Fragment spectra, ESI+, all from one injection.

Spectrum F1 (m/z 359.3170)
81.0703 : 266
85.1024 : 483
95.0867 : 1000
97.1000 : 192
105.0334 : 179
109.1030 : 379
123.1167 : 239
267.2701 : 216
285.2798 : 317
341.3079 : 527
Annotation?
Tentative: MG 18:0 (C21H42O4, [M+H]+). Branching and the place of the chain on the backbone are not determined. Class: monoacylglycerol. Observed at 513 s.
Peak formulas, by exact mass: 81.0703 = C6H9+; 85.1024 = C6H13+; 95.0867 = C7H11+; 123.1167 = C9H15+; 267.2701 = C18H35O+ loss of C3H8O3; 285.2798 = C18H37O2+ loss of C3H6O2; 341.3079 = C21H41O3+ loss of H2O

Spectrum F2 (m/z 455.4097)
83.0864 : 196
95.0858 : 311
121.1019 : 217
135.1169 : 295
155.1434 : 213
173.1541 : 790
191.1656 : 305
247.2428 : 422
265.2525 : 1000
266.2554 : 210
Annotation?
C28H55O4+; most likely C28H54O4 as [M+H]+. No structure assigned. Class: Fatty Acyls. (p = 1.00). Observed at 608 s.
Peak formulas, by exact mass: 83.0864 = C6H11+; 95.0858 = C7H11+; 121.1019 = C9H13+; 135.1169 = C10H15+; 155.1434 = C10H19O+; 173.1541 = C10H21O2+; 191.1656 = C10H23O3+; 247.2428 = C18H31+; 265.2525 = C18H33O+ loss of C10H22O3

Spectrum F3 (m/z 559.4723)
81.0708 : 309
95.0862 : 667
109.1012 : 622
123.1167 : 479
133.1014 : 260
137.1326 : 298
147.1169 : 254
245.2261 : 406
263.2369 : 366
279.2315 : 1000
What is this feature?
The ion is C36H63O4+. (p = 0.91). Observed at 630 s.
Peak formulas, by exact mass: 81.0708 = C6H9+; 95.0862 = C7H11+; 109.1012 = C8H13+; 123.1167 = C9H15+; 133.1014 = C10H13+; 137.1326 = C10H17+; 147.1169 = C11H15+; 245.2261 = C18H29+; 263.2369 = C18H31O+; 279.2315 = C18H31O2+

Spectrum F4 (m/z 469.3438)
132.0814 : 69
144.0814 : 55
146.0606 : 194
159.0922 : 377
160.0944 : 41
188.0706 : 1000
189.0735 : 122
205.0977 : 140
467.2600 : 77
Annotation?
C29H45N2O3+; most likely C29H44N2O3 as [M+H]+. No structure assigned. Class: Carboxylic acids and derivatives. (p = 0.99). Observed at 495 s.
Peak formulas, by exact mass: 132.0814 = C9H10N+; 144.0814 = C10H10N+; 146.0606 = C9H8NO+; 159.0922 = C10H11N2+; 188.0706 = C11H10NO2+; 205.0977 = C11H13N2O2+

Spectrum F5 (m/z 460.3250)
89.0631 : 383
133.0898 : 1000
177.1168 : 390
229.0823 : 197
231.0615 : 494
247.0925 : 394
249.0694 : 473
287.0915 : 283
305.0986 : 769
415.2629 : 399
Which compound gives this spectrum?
Unknown. Observed at 179 s.

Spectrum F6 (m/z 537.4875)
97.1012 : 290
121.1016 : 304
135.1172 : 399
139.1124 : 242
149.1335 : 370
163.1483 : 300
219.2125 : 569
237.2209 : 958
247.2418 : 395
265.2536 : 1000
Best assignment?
The ion is C34H65O4+. Class: Fatty Acyls. (p = 1.00). Observed at 672 s.
Peak formulas, by exact mass: 97.1012 = C7H13+; 121.1016 = C9H13+; 135.1172 = C10H15+; 139.1124 = C9H15O+; 149.1335 = C11H17+; 163.1483 = C12H19+; 219.2125 = C16H27+; 237.2209 = C16H29O+; 247.2418 = C18H31+; 265.2536 = C18H33O+

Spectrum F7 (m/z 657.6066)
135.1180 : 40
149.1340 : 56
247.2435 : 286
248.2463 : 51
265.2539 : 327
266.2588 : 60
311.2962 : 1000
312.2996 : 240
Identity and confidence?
The ion is C40H81O6+. Class: Fatty Acyls. (p = 0.99). Observed at 510 s.
Peak formulas, by exact mass: 135.1180 = C10H15+; 247.2435 = C18H31+; 265.2539 = C18H33O+; 311.2962 = C20H39O2+

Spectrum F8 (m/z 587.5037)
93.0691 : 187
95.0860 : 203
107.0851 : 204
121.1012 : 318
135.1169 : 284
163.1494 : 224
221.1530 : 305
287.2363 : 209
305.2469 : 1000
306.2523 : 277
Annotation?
The ion is C38H67O4+. Class: Fatty Acyls. (p = 1.00). Observed at 659 s.
Peak formulas, by exact mass: 93.0691 = C7H9+; 95.0860 = C7H11+; 107.0851 = C8H11+; 121.1012 = C9H13+; 135.1169 = C10H15+; 163.1494 = C12H19+; 221.1530 = C14H21O2+; 287.2363 = C20H31O+; 305.2469 = C20H33O2+

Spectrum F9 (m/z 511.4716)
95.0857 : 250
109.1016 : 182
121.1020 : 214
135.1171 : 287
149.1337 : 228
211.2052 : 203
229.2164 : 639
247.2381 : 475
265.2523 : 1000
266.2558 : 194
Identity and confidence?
The ion is C32H63O4+. Class: Fatty Acyls. (p = 1.00). Observed at 670 s.
Peak formulas, by exact mass: 95.0857 = C7H11+; 109.1016 = C8H13+; 121.1020 = C9H13+; 135.1171 = C10H15+; 149.1337 = C11H17+; 211.2052 = C14H27O+; 229.2164 = C14H29O2+; 265.2523 = C18H33O+

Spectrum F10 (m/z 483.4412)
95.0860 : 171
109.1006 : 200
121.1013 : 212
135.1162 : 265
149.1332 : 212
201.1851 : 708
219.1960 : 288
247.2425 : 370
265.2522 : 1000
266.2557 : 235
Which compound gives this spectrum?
C30H59O4+; most likely C30H58O4 as [M+H]+. No structure assigned. Class: Fatty Acyls. (p = 0.99). Observed at 638 s.
Peak formulas, by exact mass: 95.0860 = C7H11+; 109.1006 = C8H13+; 121.1013 = C9H13+; 135.1162 = C10H15+; 149.1332 = C11H17+; 201.1851 = C12H25O2+; 219.1960 = C12H27O3+; 247.2425 = C18H31+; 265.2522 = C18H33O+
Candidates for C30H58O4 [M+H]+, with the chance of each: 10-dodecanoyloxyoctadecanoic acid, CCCCCCCCCCCC(=O)OC(CCCCCCCC)CCCCCCCCC(=O)O: 16%; 12-dodecanoyloxyoctadecanoic acid, CCCCCCCCCCCC(=O)OC(CCCCCC)CCCCCCCCCCC(=O)O: 8%; 11-dodecanoyloxyoctadecanoic acid, CCCCCCCCCCCC(=O)OC(CCCCCCC)CCCCCCCCCC(=O)O: 4%; FAHFA 30:0, CCCCCCCCCCCC(=O)OC(CCCCCCCCC)CCCCCCCC(=O)O: 4%; 13-dodecanoyloxyoctadecanoic acid, CCCCCCCCCCCC(=O)OC(CCCCC)CCCCCCCCCCCC(=O)O: 3%; not listed: 65%

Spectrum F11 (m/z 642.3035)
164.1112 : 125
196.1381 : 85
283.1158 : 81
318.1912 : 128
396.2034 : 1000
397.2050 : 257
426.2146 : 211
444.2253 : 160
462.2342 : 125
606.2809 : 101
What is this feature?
Formula C32H38F3N7O4 ([M+H]+), rings plus double bonds: 16. No structure assigned. Observed at 169 s.
Peak formulas, by exact mass: 196.1381 = C6H16F2N5+; 606.2809 = C32H35F3N7O2+ loss of 2 H2O

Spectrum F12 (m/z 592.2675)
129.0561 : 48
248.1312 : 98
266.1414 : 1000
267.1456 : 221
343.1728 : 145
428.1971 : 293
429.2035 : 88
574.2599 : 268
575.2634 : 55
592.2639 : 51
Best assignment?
Level 4: C30H34FN7O5 | [M+H]+. Observed at 105 s.
Peak formulas, by exact mass: 129.0561 = C4H6FN4+; 574.2599 = C30H33FN7O4+ loss of H2O; 592.2639 = precursor

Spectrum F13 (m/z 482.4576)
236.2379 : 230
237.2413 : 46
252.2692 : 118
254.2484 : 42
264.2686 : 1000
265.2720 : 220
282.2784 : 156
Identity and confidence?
ceramide; Cer 18:1;O2/12:0; C30H59NO3; [M+H]+. Observed at 584 s.
Peak formulas, by exact mass: 236.2379 = C16H30N+; 252.2692 = C17H34N+; 254.2484 = C16H32NO+; 264.2686 = C18H34N+; 282.2784 = C18H36NO+

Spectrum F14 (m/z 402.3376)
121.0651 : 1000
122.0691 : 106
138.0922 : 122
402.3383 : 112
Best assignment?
C26H44NO2+; most likely C26H43NO2 as [M+H]+. No structure assigned. Class: Phenols. (p = 0.92). Observed at 497 s.
Peak formulas, by exact mass: 121.0651 = C8H9O+; 138.0922 = C8H12NO+; 402.3383 = precursor

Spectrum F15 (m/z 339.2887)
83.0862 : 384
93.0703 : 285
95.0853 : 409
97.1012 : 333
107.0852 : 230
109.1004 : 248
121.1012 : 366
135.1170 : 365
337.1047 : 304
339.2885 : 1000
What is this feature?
The ion is C21H39O3+. Class: Glycerolipids. (p = 1.00). Observed at 481 s.
Peak formulas, by exact mass: 83.0862 = C6H11+; 93.0703 = C7H9+; 95.0853 = C7H11+; 97.1012 = C7H13+; 107.0852 = C8H11+; 109.1004 = C8H13+; 121.1012 = C9H13+; 135.1170 = C10H15+; 339.2885 = precursor

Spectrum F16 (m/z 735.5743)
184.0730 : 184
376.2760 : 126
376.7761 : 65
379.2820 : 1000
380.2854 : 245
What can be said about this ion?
The ion is C42H80NaO8+. Class: Glycerolipids. (p = 0.95). Observed at 489 s.
Peak formulas, by exact mass: 184.0730 = C9H12O4+•

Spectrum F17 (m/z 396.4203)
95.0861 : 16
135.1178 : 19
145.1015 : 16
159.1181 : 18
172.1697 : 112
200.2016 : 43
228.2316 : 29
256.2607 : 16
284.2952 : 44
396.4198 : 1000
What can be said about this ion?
C26H54NO+; most likely C26H53NO as [M+H]+. No structure assigned. (p = 0.96). Observed at 620 s.
Peak formulas, by exact mass: 95.0861 = C7H11+; 135.1178 = C10H15+; 172.1697 = C10H22NO+; 200.2016 = C12H26NO+ loss of C14H28; 228.2316 = C14H30NO+ loss of C12H24; 284.2952 = C18H38NO+ loss of C8H16; 396.4198 = precursor
Candidates for C26H53NO [M+H]+, with the chance of each: N-hexadecyldecanamide, CCCCCCCCCCCCCCCCNC(=O)CCCCCCCCC: 46%; N-octyloctadecanamide, CCCCCCCCCCCCCCCCCC(=O)NCCCCCCCC: 6%; N-tetradecyldodecanamide, CCCCCCCCCCCCCCNC(=O)CCCCCCCCCCC: 3%; 16-methyl-N-octylheptadecanamide, CCCCCCCCNC(=O)CCCCCCCCCCCCCCC(C)C: 3%; not listed: 42%

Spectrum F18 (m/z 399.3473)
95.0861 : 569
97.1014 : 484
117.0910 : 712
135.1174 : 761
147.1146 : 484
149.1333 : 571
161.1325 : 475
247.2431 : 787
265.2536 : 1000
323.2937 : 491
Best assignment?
C24H47O4+; most likely C24H46O4 as [M+H]+. No structure assigned. (p = 0.94). Observed at 550 s.
Peak formulas, by exact mass: 95.0861 = C7H11+; 97.1014 = C7H13+; 117.0910 = C6H13O2+; 135.1174 = C10H15+; 149.1333 = C11H17+; 161.1325 = C12H17+; 265.2536 = C18H33O+ loss of C6H14O3; 323.2937 = C21H39O2+ loss of C3H8O2

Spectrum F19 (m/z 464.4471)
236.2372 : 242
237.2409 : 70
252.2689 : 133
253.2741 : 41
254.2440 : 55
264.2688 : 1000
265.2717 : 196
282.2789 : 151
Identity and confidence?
Level 3: Cer 18:1;O2/12:0 | C30H59NO3 | [M+H-H2O]+. Observed at 585 s.
Peak formulas, by exact mass: 236.2372 = C16H30N+; 252.2689 = C17H34N+; 264.2688 = C18H34N+; 282.2789 = C18H36NO+ loss of C12H22O

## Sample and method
Organism or sample type: Homo sapiens
Acquired on: maXis
Study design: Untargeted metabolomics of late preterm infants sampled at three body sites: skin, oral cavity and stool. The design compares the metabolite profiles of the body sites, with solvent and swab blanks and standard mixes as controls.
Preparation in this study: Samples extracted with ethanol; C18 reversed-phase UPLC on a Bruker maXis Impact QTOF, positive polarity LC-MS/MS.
Clinical group: healthy late preterm infant
Material: feces
Method: C18 RP-UPLC maXis Impact positive mode
MassIVE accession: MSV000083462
